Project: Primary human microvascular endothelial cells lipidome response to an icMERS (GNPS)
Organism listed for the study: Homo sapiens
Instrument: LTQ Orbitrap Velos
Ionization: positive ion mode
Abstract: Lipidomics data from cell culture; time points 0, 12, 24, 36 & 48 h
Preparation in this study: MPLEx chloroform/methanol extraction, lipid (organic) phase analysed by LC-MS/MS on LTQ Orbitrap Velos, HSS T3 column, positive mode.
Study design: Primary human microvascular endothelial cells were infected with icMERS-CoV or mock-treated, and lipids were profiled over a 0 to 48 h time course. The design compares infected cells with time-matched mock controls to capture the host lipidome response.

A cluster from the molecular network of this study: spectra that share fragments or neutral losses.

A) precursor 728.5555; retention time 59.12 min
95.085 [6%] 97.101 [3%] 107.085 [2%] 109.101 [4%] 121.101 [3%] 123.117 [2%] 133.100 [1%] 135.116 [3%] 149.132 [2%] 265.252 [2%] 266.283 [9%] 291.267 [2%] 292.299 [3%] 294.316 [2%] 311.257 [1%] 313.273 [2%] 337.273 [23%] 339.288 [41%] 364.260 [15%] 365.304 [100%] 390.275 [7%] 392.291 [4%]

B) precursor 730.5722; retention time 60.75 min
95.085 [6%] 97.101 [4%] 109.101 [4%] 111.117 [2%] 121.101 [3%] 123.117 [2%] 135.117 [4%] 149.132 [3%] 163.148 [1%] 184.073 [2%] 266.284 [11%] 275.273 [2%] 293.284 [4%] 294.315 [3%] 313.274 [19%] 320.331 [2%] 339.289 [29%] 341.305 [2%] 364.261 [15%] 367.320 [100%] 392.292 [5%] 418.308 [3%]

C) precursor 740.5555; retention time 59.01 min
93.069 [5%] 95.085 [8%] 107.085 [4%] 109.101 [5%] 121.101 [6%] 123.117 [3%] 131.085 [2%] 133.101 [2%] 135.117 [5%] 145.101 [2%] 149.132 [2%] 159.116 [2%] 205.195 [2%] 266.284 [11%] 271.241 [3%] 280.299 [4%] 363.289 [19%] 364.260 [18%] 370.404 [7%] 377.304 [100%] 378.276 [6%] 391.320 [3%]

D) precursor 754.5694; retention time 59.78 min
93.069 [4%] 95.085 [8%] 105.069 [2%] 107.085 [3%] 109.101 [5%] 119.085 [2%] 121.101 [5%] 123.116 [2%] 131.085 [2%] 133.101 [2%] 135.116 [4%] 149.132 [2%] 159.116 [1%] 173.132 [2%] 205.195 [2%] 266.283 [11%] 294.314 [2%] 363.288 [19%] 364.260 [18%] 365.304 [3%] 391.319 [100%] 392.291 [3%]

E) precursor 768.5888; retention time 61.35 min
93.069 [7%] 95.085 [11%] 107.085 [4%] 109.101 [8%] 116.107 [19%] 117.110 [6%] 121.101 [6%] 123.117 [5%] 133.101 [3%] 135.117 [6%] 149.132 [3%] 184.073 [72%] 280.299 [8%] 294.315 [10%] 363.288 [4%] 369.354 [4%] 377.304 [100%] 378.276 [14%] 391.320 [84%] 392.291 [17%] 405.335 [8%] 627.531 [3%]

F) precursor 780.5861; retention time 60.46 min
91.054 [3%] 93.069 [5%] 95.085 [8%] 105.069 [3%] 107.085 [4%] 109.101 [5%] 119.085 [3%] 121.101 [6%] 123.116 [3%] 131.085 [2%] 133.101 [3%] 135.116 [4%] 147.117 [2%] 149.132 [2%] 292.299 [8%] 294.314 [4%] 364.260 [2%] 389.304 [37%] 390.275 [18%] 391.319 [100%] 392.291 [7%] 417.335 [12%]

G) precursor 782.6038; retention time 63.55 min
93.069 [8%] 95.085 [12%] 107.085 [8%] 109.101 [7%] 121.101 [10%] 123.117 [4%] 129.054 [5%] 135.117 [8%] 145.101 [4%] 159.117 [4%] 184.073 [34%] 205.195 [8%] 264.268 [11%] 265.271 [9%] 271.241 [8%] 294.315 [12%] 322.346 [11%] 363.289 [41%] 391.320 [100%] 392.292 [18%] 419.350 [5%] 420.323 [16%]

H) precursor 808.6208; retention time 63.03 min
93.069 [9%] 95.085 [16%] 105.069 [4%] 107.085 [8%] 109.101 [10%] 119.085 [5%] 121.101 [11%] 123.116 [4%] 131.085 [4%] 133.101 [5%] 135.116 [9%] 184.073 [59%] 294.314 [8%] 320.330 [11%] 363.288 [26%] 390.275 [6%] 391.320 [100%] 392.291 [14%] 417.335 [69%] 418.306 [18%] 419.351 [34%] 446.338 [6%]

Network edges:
E to H: +40.032, +C3H4
C to E: +28.033, +C2H4
C to D: +14.014, +CH2
D to F: +26.017, +C2H2
B to D: +23.997, +C2
A to D: +26.014, +C2H2
D to G: +28.034, +C2H4

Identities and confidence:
E: [M+H]+ of PC O-36:4, C44H82NO7P (rule-based lipid annotation).
H: Composition C47H87NO7P+; not identified further.
C: Composition C42H79NO7P+; not identified further. (p = 0.99)
D: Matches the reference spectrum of PE O-38:4: C43H80NO7P, ion [M+H]+.
F: C45H82NO7P, [M+H]+: PE O-40:5 or an isomer (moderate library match). Sum composition; the individual chains are not resolved.
B: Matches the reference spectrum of PE O-36:2: C41H80NO7P, ion [M+H]+.
A: Level 3: C41H78NO7P | [M+H]+ | PE O-36:3 or isomer. Sum composition; the individual chains are not resolved.
G: Composition C45H85NO7P+; not identified further. (p = 0.97)
